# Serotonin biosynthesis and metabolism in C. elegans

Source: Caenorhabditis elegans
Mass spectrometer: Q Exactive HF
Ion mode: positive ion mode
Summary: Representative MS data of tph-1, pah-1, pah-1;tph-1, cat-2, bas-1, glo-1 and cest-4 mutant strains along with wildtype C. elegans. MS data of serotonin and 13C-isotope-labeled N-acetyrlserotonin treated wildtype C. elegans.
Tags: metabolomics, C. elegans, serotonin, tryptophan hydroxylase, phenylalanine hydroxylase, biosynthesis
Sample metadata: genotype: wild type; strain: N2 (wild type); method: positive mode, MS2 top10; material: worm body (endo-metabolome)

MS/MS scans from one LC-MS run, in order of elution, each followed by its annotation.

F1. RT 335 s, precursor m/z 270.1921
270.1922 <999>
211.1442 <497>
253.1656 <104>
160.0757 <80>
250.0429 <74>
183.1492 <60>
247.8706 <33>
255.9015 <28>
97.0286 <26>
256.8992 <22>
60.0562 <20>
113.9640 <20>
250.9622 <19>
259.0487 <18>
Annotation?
Fragment formulas: 253.1656 C12H21N4O2+, 211.1442 C11H19N2O2+. C12H24N5O2+; most likely C12H23N5O2 as [M+H]+. No structure assigned. Class: Carboxylic acids and derivatives.
Ranked candidates for C12H23N5O2 [M+H]+: cyclo(L-Leu-Arg), CC(C)CC1NC(=O)C(CCCNC(=N)N)NC1=O 39% | CCC(C)C1NC(=O)C(CCCNC(=N)N)NC1=O (in silico) 4% | other 57%

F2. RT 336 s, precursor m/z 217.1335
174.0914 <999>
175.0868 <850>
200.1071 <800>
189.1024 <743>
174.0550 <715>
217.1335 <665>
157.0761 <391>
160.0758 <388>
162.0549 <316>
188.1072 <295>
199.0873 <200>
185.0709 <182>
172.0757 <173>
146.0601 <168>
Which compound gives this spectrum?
Ion formula probably C13H17N2O+.
Ranked candidates for C13H16N2O [M+H]+: 2-Methyl-6-methoxy-1,2,3,4-tetrahydro-beta-carboline, COc1ccc2[nH]c3c(c2c1)CCN(C)C3 6% | 1-ethyl-2,3,4,9-tetrahydro-1H-pyrido[3,4-b]indol-6-ol, CCC1NCCc2c1[nH]c1ccc(O)cc21 4% | other 90%

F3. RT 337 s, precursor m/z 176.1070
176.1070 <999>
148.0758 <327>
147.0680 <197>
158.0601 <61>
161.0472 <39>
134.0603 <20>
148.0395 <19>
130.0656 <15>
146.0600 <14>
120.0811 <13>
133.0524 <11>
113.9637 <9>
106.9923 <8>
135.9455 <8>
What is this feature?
C11H14NO+; most likely C11H13NO as [M+H]+. No structure assigned.
